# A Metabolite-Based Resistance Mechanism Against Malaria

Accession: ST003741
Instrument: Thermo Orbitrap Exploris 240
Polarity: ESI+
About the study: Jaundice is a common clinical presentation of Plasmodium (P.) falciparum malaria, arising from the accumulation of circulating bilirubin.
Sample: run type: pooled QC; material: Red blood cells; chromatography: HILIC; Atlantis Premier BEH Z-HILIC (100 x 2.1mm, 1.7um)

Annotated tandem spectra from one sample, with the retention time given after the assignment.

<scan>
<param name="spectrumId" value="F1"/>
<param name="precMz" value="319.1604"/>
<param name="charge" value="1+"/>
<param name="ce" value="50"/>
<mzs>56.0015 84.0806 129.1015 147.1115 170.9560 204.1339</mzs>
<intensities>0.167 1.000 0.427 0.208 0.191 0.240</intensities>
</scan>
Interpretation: C12H23N4O6+; most likely C12H22N4O6 as [M+H]+. No structure assigned. It comes off at 14.2 min.
Ranked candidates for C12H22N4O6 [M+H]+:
  5% aspartylglycyllysine, NCCCCC(NC(=O)CNC(=O)C(N)CC(=O)O)C(=O)O
  4% Asp-Lys-Gly, NCCCCC(NC(=O)C(N)CC(=O)O)C(=O)NCC(=O)O
  4% Lys-Gly-Asp, NCCCCC(N)C(=O)NCC(=O)NC(CC(=O)O)C(=O)O
  87% something else
Peak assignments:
  84.0806: C5H10N+
  129.1015: C6H13N2O+ loss of C6H10N2O5
  204.1339: C8H18N3O3+ loss of C4H5NO3

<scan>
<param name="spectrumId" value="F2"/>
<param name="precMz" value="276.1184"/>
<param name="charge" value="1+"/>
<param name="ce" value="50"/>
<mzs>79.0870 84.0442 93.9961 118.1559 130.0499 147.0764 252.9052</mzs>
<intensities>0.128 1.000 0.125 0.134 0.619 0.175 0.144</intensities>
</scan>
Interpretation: Ion formula C10H18N3O6+; adduct and structure open. Likely class: Carboxylic acids and derivatives. It comes off at 12.7 min.
Peak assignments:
  84.0442: C4H6NO+ loss of C6H12N2O5
  130.0499: C5H8NO3+ loss of C5H10N2O3
  147.0764: C5H11N2O3+ loss of C5H7NO3

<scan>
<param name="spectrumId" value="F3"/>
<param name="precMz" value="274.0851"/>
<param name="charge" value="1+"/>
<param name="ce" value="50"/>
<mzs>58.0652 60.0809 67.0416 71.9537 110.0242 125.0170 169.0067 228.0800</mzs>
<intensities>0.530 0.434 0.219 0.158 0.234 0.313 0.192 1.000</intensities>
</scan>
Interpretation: Best ion formula, uncertain: C10H16N3O4S+. It comes off at 8.8 min.
Peak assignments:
  58.0652: C3H8N+
  60.0809: C3H10N+
  110.0242: C5H4NO2+ loss of C5H12N2O2S
  125.0170: C5H5N2S+ loss of C5H11NO4
  169.0067: C6H5N2O2S+ loss of C4H11NO2
  228.0800: C9H14N3O2S+ loss of CH2O2

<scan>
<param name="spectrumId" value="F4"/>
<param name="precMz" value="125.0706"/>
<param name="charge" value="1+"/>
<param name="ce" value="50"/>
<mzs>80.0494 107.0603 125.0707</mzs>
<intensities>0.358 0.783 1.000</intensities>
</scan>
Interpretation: C6H9N2O+; most likely C6H8N2O as [M+H]+. No structure assigned. It comes off at 11.7 min.
Ranked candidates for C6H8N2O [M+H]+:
  23% 2,4-diaminophenol, Nc1ccc(O)c(N)c1
  11% 4-aminopyridine-3-methanol, Nc1ccncc1CO
  7% 1H-1,4-diazepin-2-ylmethanol, OCC1=CN=CC=CN1
  4% 5-Methyl-2-pyrazinemethanol, Cc1cnc(CO)cn1
  55% something else
Peak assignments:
  80.0494: C5H6N+ loss of CH3NO
  107.0603: C6H7N2+ loss of H2O
  125.0707: precursor

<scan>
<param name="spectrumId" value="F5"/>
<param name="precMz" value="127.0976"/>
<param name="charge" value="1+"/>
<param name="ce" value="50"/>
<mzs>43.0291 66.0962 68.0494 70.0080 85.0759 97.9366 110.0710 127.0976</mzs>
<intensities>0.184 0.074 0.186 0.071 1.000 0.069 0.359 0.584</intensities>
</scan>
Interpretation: C5H11N4+; most likely C5H10N4 as [M+H]+. No structure assigned. Likely class: Organonitrogen compounds. It comes off at 13.1 min.
Ranked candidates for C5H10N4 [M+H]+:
  50% 2-(3-cyanopropyl)guanidine, N#CCCCN=C(N)N
  3% CC1CC=NN1C(=N)N (in silico)
  47% something else
Peak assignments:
  68.0494: C4H6N+ loss of CH5N3
  85.0759: C4H9N2+ loss of CH2N2
  110.0710: C5H8N3+ loss of NH3
  127.0976: precursor

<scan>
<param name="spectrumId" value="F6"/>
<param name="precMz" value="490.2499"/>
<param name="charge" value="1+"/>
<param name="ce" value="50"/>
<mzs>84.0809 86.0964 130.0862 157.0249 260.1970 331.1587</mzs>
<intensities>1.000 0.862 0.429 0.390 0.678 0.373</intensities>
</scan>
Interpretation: C20H36N5O9+; most likely C20H35N5O9 as [M+H]+. No structure assigned. It comes off at 12.1 min.
Peak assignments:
  84.0809: C5H10N+
  86.0964: C5H12N+
  130.0862: C6H12NO2+
  157.0249: C5H5N2O4+
  260.1970: C12H26N3O3+

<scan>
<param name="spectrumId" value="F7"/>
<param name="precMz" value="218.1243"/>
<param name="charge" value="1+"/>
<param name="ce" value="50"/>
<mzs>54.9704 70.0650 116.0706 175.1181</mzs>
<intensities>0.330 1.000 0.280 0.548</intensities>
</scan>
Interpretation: Ion formula C7H16N5O3+; adduct and structure open. It comes off at 11.0 min.
Peak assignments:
  70.0650: C4H8N+ loss of C3H8N4O3
  116.0706: C5H10NO2+ loss of C2H6N4O
  175.1181: C6H15N4O2+ loss of HNCO

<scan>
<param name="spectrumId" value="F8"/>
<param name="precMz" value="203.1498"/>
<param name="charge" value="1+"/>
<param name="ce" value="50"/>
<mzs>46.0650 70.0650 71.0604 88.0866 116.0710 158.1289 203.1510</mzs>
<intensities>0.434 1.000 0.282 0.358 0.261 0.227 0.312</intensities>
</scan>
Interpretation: C8H19N4O2+; most likely C8H18N4O2 as [M+H]+. No structure assigned. It comes off at 10.9 min.
Peak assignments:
  46.0650: C2H8N+ loss of C6H11N3O2
  70.0650: C4H8N+ loss of C4H11N3O2
  71.0604: C3H7N2+ loss of C5H12N2O2
  88.0866: C3H10N3+ loss of C5H9NO2
  116.0710: C5H10NO2+ loss of C3H9N3
  158.1289: C7H16N3O+ loss of CH3NO
  203.1510: precursor

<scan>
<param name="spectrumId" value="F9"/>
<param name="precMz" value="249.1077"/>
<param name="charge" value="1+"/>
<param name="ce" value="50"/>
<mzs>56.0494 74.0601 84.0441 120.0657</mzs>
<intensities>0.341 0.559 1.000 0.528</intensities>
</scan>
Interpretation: C9H17N2O6+; most likely C9H16N2O6 as [M+H]+. No structure assigned. It comes off at 11.9 min.
Ranked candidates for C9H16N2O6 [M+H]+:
  10% gamma-glutamylthreonine, CC(O)C(NC(=O)CCC(N)C(=O)O)C(=O)O
  8% Glu-Thr, CC(O)C(NC(=O)C(N)CCC(=O)O)C(=O)O
  82% something else
Peak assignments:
  56.0494: C3H6N+ loss of C6H11NO6
  74.0601: C3H8NO+ loss of C6H9NO5
  84.0441: C4H6NO+ loss of C5H11NO5
  120.0657: C4H10NO3+ loss of C5H7NO3

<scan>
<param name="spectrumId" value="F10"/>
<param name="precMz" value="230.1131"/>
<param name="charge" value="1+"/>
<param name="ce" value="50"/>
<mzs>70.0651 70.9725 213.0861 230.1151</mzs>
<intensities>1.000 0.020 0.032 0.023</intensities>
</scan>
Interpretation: Ion formula C9H16N3O4+; adduct and structure open. It comes off at 10.6 min.
Ranked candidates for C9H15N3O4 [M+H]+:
  16% Pro-Gly-Gly, O=C(O)CNC(=O)CNC(=O)C1CCCN1
  84% something else
Peak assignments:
  70.0651: C4H8N+ loss of C5H8N2O4
  230.1151: precursor

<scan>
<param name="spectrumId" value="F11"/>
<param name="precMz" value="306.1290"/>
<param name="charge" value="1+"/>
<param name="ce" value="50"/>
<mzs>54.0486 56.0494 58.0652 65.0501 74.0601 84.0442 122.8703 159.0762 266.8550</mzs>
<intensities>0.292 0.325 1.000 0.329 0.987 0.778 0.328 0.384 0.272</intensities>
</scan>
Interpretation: C11H20N3O7+; most likely C11H19N3O7 as [M+H]+. No structure assigned. It comes off at 12.3 min.
Peak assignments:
  56.0494: C3H6N+
  58.0652: C3H8N+
  74.0601: C3H8NO+
  84.0442: C4H6NO+
  159.0762: C6H11N2O3+ loss of C5H9NO4

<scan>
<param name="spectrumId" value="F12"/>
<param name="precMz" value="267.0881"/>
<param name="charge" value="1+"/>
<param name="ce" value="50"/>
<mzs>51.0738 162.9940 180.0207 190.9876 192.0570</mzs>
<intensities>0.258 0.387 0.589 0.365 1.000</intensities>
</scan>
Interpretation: Ion formula C9H16N4NaO2S+; adduct and structure open. Another ion of the same compound would help confirm this. It comes off at 8.9 min.
Peak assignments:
  162.9940: C5H4N2NaOS+ loss of C4H12N2O
  180.0207: C5H7N3NaOS+ loss of C4H9NO
  192.0570: C7H11N3NaS+ loss of C2H5NO2

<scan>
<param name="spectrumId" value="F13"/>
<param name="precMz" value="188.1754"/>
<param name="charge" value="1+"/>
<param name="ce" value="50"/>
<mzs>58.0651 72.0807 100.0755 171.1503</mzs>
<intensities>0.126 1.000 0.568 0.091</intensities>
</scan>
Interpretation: C9H22N3O+; most likely C9H21N3O as [M+H]+. No structure assigned. It comes off at 12.8 min.
Ranked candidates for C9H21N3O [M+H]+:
  30% N1-Acetylspermidine, CC(=O)NCCCNCCCCN
  70% something else
Peak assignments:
  58.0651: C3H8N+ loss of C6H14N2O
  72.0807: C4H10N+ loss of C5H12N2O
  100.0755: C5H10NO+ loss of C4H12N2

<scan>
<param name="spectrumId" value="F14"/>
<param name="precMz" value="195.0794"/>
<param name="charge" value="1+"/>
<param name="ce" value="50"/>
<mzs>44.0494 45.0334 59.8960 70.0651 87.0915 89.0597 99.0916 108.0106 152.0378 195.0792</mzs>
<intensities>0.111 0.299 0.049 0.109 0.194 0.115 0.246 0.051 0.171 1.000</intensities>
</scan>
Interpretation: Ion formula C6H15N2O3S+; adduct and structure open. May be an in-source fragment. It comes off at 10.7 min.
Peak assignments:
  44.0494: C2H6N+ loss of C4H9NO3S
  45.0334: C2H5O+ loss of C4H10N2O2S
  70.0651: C4H8N+ loss of C2H7NO3S
  87.0915: C4H11N2+ loss of C2H4O3S
  89.0597: C4H9O2+ loss of C2H6N2OS
  99.0916: C5H11N2+ loss of CH4O3S
  108.0106: C2H6NO2S+ loss of C4H9NO
  152.0378: C4H10NO3S+ loss of C2H5N
  195.0792: precursor

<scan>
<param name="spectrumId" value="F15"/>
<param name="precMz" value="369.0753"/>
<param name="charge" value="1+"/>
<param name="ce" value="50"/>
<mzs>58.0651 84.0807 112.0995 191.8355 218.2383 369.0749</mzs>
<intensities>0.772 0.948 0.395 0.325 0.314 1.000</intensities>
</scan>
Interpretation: C10H22N2NaO7S2+; most likely C10H22N2O7S2 as [M+Na]+. No structure assigned. Another ion of the same compound would help confirm this. It comes off at 11.3 min.
Peak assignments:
  58.0651: C3H8N+
  84.0807: C5H10N+
  369.0749: precursor

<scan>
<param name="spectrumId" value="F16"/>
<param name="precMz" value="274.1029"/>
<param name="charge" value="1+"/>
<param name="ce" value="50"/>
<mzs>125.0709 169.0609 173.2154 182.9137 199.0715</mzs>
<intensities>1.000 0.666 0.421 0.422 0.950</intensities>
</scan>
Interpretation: Best ion formula, uncertain: C10H16N3O6+. It comes off at 12.6 min.
Peak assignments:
  125.0709: C6H9N2O+ loss of C4H7NO5
  169.0609: C7H9N2O3+ loss of C3H7NO3
  199.0715: C8H11N2O4+ loss of C2H5NO2
